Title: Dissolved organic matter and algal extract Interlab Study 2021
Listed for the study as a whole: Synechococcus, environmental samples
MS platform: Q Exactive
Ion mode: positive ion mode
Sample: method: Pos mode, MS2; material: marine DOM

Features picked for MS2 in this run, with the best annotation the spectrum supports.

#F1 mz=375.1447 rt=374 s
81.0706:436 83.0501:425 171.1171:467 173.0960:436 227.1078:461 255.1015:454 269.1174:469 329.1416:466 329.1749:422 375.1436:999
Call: Likely formula C20H22O7 ([M+H]+, ion C20H23O7+). Estimated probability 0.96.
Assigned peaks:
375.1436 C20H23O7+ precursor
269.1174 C17H17O3+ loss of C3H6O4
255.1015 C16H15O3+ loss of C4H8O4
227.1078 C15H15O2+ loss of C5H8O5
173.0960 C12H13O+
171.1171 C13H15+
83.0501 C5H7O+
81.0706 C6H9+

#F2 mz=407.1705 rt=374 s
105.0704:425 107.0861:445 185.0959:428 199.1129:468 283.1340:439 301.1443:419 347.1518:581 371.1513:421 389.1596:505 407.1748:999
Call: No confident match or formula.

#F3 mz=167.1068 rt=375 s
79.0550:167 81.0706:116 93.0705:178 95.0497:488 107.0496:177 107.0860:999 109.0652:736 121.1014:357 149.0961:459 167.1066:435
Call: Likely formula C10H14O2 ([M+H]+, ion C10H15O2+). Estimated probability 0.74.
Assigned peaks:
167.1066 C10H15O2+ precursor
149.0961 C10H13O+ loss of H2O
109.0652 C7H9O+ loss of C3H6O
107.0860 C8H11+ loss of C2H4O2
107.0496 C7H7O+ loss of C3H8O
95.0497 C6H7O+ loss of C4H8O
93.0705 C7H9+ loss of C3H6O2
81.0706 C6H9+ loss of C4H6O2
79.0550 C6H7+ loss of C4H8O2

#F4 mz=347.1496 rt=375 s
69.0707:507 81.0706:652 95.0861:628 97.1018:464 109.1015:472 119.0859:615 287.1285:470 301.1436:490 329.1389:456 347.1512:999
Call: The ion is C19H23O6+. Estimated probability 1.00.
Assigned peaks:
347.1512 C19H23O6+ precursor
329.1389 C19H21O5+ loss of H2O
301.1436 C18H21O4+ loss of CH2O2
287.1285 C17H19O4+ loss of C2H4O2
119.0859 C9H11+
109.1015 C8H13+
97.1018 C7H13+
95.0861 C7H11+
81.0706 C6H9+
69.0707 C5H9+

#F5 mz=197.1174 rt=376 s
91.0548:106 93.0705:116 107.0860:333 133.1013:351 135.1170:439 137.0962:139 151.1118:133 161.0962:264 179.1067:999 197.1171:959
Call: Neutral formula C11H16O3 ([M+H]+); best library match Loliolide, SMILES CC1(C)CC(O)CC2(C)OC(=O)C=C12.
Assigned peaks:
197.1171 C11H17O3+ precursor
179.1067 C11H15O2+ loss of H2O
161.0962 C11H13O+ loss of 2 H2O
151.1118 C10H15O+ loss of CH2O2
137.0962 C9H13O+ loss of C2H4O2
135.1170 C10H15+ loss of CH2O3
107.0860 C8H11+ loss of C3H6O3
93.0705 C7H9+ loss of C4H8O3
91.0548 C7H7+ loss of C4H10O3

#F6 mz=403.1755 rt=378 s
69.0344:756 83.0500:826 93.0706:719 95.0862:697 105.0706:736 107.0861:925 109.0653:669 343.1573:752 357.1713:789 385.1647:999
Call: Likely formula C22H26O7 ([M+H]+, ion C22H27O7+). Estimated probability 0.83.
Assigned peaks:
385.1647 C22H25O6+ loss of H2O
357.1713 C21H25O5+ loss of CH2O2
343.1573 C20H23O5+ loss of C2H4O2
109.0653 C7H9O+
107.0861 C8H11+
105.0706 C8H9+
95.0862 C7H11+
93.0706 C7H9+
83.0500 C5H7O+
69.0344 C4H5O+

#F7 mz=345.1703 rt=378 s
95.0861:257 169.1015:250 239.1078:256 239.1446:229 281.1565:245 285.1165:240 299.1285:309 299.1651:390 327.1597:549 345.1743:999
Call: No confident match or formula.

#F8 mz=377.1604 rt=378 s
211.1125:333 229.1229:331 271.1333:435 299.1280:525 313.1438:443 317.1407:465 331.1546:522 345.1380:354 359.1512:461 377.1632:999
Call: The ion is C20H25O7+. Estimated probability 1.00.
Assigned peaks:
377.1632 C20H25O7+ precursor
359.1512 C20H23O6+ loss of H2O
331.1546 C19H23O5+ loss of CH2O2
317.1407 C18H21O5+ loss of C2H4O2
313.1438 C19H21O4+ loss of CH2O2 + H2O
299.1280 C18H19O4+ loss of C2H6O3
271.1333 C17H19O3+ loss of C3H6O4
229.1229 C15H17O2+ loss of C5H8O5
211.1125 C15H15O+ loss of C5H10O6

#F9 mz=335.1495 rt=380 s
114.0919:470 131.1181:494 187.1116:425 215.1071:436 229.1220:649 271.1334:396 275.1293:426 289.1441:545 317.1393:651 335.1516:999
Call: The ion is C18H23O6+. Estimated probability 1.00.
Assigned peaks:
335.1516 C18H23O6+ precursor
317.1393 C18H21O5+ loss of H2O
289.1441 C17H21O4+ loss of CH2O2
275.1293 C16H19O4+ loss of C2H4O2
271.1334 C17H19O3+ loss of CH2O2 + H2O
229.1220 C15H17O2+ loss of C3H6O4
215.1071 C14H15O2+ loss of C4H8O4
187.1116 C13H15O+ loss of C5H8O5

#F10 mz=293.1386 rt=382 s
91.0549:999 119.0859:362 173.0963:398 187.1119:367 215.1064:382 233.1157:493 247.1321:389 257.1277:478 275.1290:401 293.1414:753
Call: The ion is C16H21O5+. Estimated probability 1.00.
Assigned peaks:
293.1414 C16H21O5+ precursor
275.1290 C16H19O4+ loss of H2O
215.1064 C14H15O2+ loss of C2H6O3
187.1119 C13H15O+ loss of C3H6O4
173.0963 C12H13O+ loss of C4H8O4
119.0859 C9H11+ loss of C7H10O5
91.0549 C7H7+

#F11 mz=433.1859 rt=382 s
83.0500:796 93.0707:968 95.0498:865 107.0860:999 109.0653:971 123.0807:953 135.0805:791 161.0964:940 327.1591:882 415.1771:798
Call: Unassigned.

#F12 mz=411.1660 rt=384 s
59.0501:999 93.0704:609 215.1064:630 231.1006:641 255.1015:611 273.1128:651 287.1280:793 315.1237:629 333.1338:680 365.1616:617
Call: Likely formula C20H26O9 ([M+H]+, ion C20H27O9+). Estimated probability 0.90.
Assigned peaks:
365.1616 C19H25O7+ loss of CH2O2
333.1338 C18H21O6+ loss of C2H6O3
315.1237 C18H19O5+ loss of C2H8O4
287.1280 C17H19O4+ loss of C3H8O5
273.1128 C16H17O4+ loss of C4H10O5
215.1064 C14H15O2+ loss of C6H12O7
93.0704 C7H9+
59.0501 C3H7O+

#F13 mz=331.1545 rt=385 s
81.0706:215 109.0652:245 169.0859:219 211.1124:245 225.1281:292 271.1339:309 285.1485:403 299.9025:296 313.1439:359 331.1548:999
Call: The ion is C19H23O5+. Estimated probability 1.00.
Assigned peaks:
331.1548 C19H23O5+ precursor
313.1439 C19H21O4+ loss of H2O
285.1485 C18H21O3+ loss of CH2O2
271.1339 C17H19O3+ loss of C2H4O2
225.1281 C16H17O+ loss of C3H6O4
211.1124 C15H15O+ loss of C4H8O4
169.0859 C9H13O3+ loss of C10H10O2
109.0652 C7H9O+
81.0706 C6H9+

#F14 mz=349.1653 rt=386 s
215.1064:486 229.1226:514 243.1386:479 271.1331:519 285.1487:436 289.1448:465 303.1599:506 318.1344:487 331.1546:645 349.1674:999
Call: The ion is C19H25O6+. Estimated probability 1.00.
Assigned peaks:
349.1674 C19H25O6+ precursor
331.1546 C19H23O5+ loss of H2O
303.1599 C18H23O4+ loss of CH2O2
289.1448 C17H21O4+ loss of C2H4O2
285.1487 C18H21O3+ loss of CH2O2 + H2O
271.1331 C17H19O3+ loss of C2H6O3
243.1386 C16H19O2+ loss of C3H6O4
229.1226 C15H17O2+ loss of C4H8O4
215.1064 C14H15O2+ loss of C5H10O4

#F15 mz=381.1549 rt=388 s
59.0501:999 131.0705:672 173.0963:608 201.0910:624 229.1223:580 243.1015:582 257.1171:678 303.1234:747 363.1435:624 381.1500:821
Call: Likely formula C19H24O8 ([M+H]+, ion C19H25O8+). Estimated probability 0.91.
Assigned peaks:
363.1435 C19H23O7+ loss of H2O
303.1234 C17H19O5+ loss of C2H6O3
257.1171 C16H17O3+ loss of C3H8O5
243.1015 C15H15O3+ loss of C4H10O5
229.1223 C15H17O2+ loss of C4H8O6
201.0910 C13H13O2+ loss of C6H12O6
173.0963 C12H13O+
131.0705 C6H11O3+
59.0501 C3H7O+

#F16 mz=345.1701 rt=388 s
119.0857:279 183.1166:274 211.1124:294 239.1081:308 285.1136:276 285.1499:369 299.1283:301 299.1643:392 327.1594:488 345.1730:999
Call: The ion is C20H25O5+. Estimated probability 1.00.
Assigned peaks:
345.1730 C20H25O5+ precursor
327.1594 C20H23O4+ loss of H2O
299.1643 C19H23O3+ loss of CH2O2
299.1283 C18H19O4+ loss of C2H6O
285.1499 C18H21O3+ loss of C2H4O2
285.1136 C17H17O4+ loss of C3H8O
239.1081 C16H15O2+ loss of C4H10O3
211.1124 C15H15O+ loss of C5H10O4
183.1166 C14H15+ loss of C6H10O5
119.0857 C9H11+

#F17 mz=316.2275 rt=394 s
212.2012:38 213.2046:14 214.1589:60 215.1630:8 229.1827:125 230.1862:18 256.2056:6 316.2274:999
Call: The ion is C20H30NO2+. Estimated probability 0.99.
Assigned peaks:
316.2274 C20H30NO2+ precursor
256.2056 C18H26N+ loss of C2H4O2
229.1827 C16H23N+•
214.1589 C15H20N+ loss of C5H10O2
212.2012 C13H26NO+ loss of C7H4O

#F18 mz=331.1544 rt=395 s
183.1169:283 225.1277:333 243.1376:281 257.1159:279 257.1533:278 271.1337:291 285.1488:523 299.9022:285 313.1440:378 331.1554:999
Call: The ion is C19H23O5+. Estimated probability 1.00.
Assigned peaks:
331.1554 C19H23O5+ precursor
313.1440 C19H21O4+ loss of H2O
285.1488 C18H21O3+ loss of CH2O2
271.1337 C17H19O3+ loss of C2H4O2
257.1533 C17H21O2+ loss of C2H2O3
243.1376 C16H19O2+ loss of C3H4O3
225.1277 C16H17O+ loss of C3H6O4
183.1169 C14H15+ loss of C5H8O5

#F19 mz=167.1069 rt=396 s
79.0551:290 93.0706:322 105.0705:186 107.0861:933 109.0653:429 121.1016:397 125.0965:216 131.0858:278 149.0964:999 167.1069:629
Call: The ion is C10H15O2+. Estimated probability 1.00.
Assigned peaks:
167.1069 C10H15O2+ precursor
149.0964 C10H13O+ loss of H2O
131.0858 C10H11+ loss of 2 H2O
125.0965 C8H13O+ loss of C2H2O
109.0653 C7H9O+ loss of C3H6O
107.0861 C8H11+ loss of C2H4O2
105.0705 C8H9+ loss of C2H6O2
93.0706 C7H9+ loss of C3H6O2
79.0551 C6H7+ loss of C4H8O2

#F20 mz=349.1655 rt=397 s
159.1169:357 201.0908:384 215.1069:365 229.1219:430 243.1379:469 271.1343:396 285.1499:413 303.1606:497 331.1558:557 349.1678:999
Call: The ion is C19H25O6+. Estimated probability 1.00.
Assigned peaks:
349.1678 C19H25O6+ precursor
331.1558 C19H23O5+ loss of H2O
303.1606 C18H23O4+ loss of CH2O2
285.1499 C18H21O3+ loss of CH2O2 + H2O
271.1343 C17H19O3+ loss of C2H6O3
243.1379 C16H19O2+ loss of C3H6O4
229.1219 C15H17O2+ loss of C4H8O4
215.1069 C14H15O2+ loss of C5H10O4
201.0908 C13H13O2+ loss of C6H12O4
159.1169 C12H15+ loss of C7H10O6

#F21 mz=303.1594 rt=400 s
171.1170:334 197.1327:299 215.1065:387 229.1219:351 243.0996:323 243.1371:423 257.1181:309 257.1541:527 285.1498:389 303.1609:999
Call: The ion is C18H23O4+. Estimated probability 0.99. May be an in-source fragment of F20.
Assigned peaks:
303.1609 C18H23O4+ precursor
285.1498 C18H21O3+ loss of H2O
257.1541 C17H21O2+ loss of CH2O2
257.1181 C16H17O3+ loss of C2H6O
229.1219 C15H17O2+ loss of C3H6O2
215.1065 C14H15O2+ loss of C4H8O2
197.1327 C15H17+ loss of C3H6O4
171.1170 C13H15+ loss of C5H8O4

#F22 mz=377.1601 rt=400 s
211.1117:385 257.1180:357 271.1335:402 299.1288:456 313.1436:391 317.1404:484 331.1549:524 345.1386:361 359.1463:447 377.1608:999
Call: The ion is C20H25O7+. Estimated probability 1.00.
Assigned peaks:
377.1608 C20H25O7+ precursor
331.1549 C19H23O5+ loss of CH2O2
317.1404 C18H21O5+ loss of C2H4O2
313.1436 C19H21O4+ loss of CH2O2 + H2O
299.1288 C18H19O4+ loss of C2H6O3
271.1335 C17H19O3+ loss of C3H6O4
257.1180 C16H17O3+ loss of C4H8O4
211.1117 C15H15O+ loss of C5H10O6

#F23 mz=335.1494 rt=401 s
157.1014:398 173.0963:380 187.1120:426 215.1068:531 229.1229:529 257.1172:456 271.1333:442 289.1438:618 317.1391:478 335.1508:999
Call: The ion is C18H23O6+. Estimated probability 1.00.
Assigned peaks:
335.1508 C18H23O6+ precursor
317.1391 C18H21O5+ loss of H2O
289.1438 C17H21O4+ loss of CH2O2
271.1333 C17H19O3+ loss of CH2O2 + H2O
257.1172 C16H17O3+ loss of C2H6O3
229.1229 C15H17O2+ loss of C3H6O4
215.1068 C14H15O2+ loss of C4H8O4
187.1120 C13H15O+ loss of C5H8O5
173.0963 C12H13O+ loss of C6H10O5
157.1014 C12H13+ loss of C6H10O6

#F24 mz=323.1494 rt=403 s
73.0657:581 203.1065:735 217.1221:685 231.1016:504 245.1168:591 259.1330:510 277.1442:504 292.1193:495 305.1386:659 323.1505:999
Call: Likely formula C17H22O6 ([M+H]+, ion C17H23O6+). Estimated probability 0.89.
Assigned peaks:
323.1505 C17H23O6+ precursor
305.1386 C17H21O5+ loss of H2O
277.1442 C16H21O4+ loss of CH2O2
259.1330 C16H19O3+ loss of CH2O2 + H2O
245.1168 C15H17O3+ loss of C2H6O3
231.1016 C14H15O3+ loss of C3H8O3
217.1221 C14H17O2+ loss of C3H6O4
203.1065 C13H15O2+ loss of C4H8O4
73.0657 C4H9O+

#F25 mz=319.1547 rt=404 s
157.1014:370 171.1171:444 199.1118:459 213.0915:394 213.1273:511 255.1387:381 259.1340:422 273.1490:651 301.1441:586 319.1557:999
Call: The ion is C18H23O5+. Estimated probability 1.00.
Assigned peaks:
319.1557 C18H23O5+ precursor
301.1441 C18H21O4+ loss of H2O
273.1490 C17H21O3+ loss of CH2O2
259.1340 C16H19O3+ loss of C2H4O2
255.1387 C17H19O2+ loss of CH2O2 + H2O
213.1273 C15H17O+ loss of C3H6O4
213.0915 C14H13O2+ loss of C4H10O3
199.1118 C14H15O+ loss of C4H8O4
171.1171 C13H15+ loss of C5H8O5
157.1014 C12H13+ loss of C6H10O5

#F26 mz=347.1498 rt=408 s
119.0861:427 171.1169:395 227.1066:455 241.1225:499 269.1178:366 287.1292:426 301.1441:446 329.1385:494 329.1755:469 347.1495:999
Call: The ion is C19H23O6+. Estimated probability 1.00.
Assigned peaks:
347.1495 C19H23O6+ precursor
329.1385 C19H21O5+ loss of H2O
301.1441 C18H21O4+ loss of CH2O2
287.1292 C17H19O4+ loss of C2H4O2
269.1178 C17H17O3+ loss of C2H6O3
241.1225 C16H17O2+ loss of C3H6O4
227.1066 C15H15O2+ loss of C4H8O4
171.1169 C13H15+ loss of C6H8O6
119.0861 C9H11+

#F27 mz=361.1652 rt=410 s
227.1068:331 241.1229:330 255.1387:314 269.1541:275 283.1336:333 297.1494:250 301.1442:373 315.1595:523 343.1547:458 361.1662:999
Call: Likely formula C20H24O6 ([M+H]+, ion C20H25O6+). Estimated probability 0.84.
Assigned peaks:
361.1662 C20H25O6+ precursor
343.1547 C20H23O5+ loss of H2O
315.1595 C19H23O4+ loss of CH2O2
301.1442 C18H21O4+ loss of C2H4O2
297.1494 C19H21O3+ loss of CH2O2 + H2O
283.1336 C18H19O3+ loss of C2H6O3
269.1541 C18H21O2+ loss of C2H4O4
255.1387 C17H19O2+ loss of C3H6O4
241.1229 C16H17O2+ loss of C4H8O4
227.1068 C15H15O2+ loss of C5H10O4

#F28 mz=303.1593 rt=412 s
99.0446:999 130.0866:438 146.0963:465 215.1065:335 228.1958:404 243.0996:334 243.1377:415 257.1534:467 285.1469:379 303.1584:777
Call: The ion is C18H23O4+. Estimated probability 1.00.
Assigned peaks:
303.1584 C18H23O4+ precursor
257.1534 C17H21O2+ loss of CH2O2
243.1377 C16H19O2+ loss of C2H4O2
215.1065 C14H15O2+ loss of C4H8O2
99.0446 C5H7O2+

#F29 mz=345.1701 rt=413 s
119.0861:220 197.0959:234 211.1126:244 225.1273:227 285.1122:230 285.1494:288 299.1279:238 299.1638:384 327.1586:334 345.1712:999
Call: The ion is C20H25O5+. Estimated probability 0.99.
Assigned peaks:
345.1712 C20H25O5+ precursor
327.1586 C20H23O4+ loss of H2O
299.1638 C19H23O3+ loss of CH2O2
299.1279 C18H19O4+ loss of C2H6O
285.1494 C18H21O3+ loss of C2H4O2
285.1122 C17H17O4+ loss of C3H8O
225.1273 C16H17O+ loss of C4H8O4
211.1126 C15H15O+ loss of C5H10O4
197.0959 C14H13O+ loss of C6H12O4
119.0861 C9H11+

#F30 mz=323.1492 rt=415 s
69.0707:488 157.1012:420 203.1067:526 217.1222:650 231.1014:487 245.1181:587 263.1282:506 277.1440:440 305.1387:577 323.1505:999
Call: Likely formula C17H22O6 ([M+H]+, ion C17H23O6+). Estimated probability 0.90.
Assigned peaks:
323.1505 C17H23O6+ precursor
305.1387 C17H21O5+ loss of H2O
277.1440 C16H21O4+ loss of CH2O2
263.1282 C15H19O4+ loss of C2H4O2
245.1181 C15H17O3+ loss of C2H6O3
231.1014 C14H15O3+ loss of C3H8O3
217.1222 C14H17O2+ loss of C3H6O4
203.1067 C13H15O2+ loss of C4H8O4
157.1012 C12H13+ loss of C5H10O6
69.0707 C5H9+
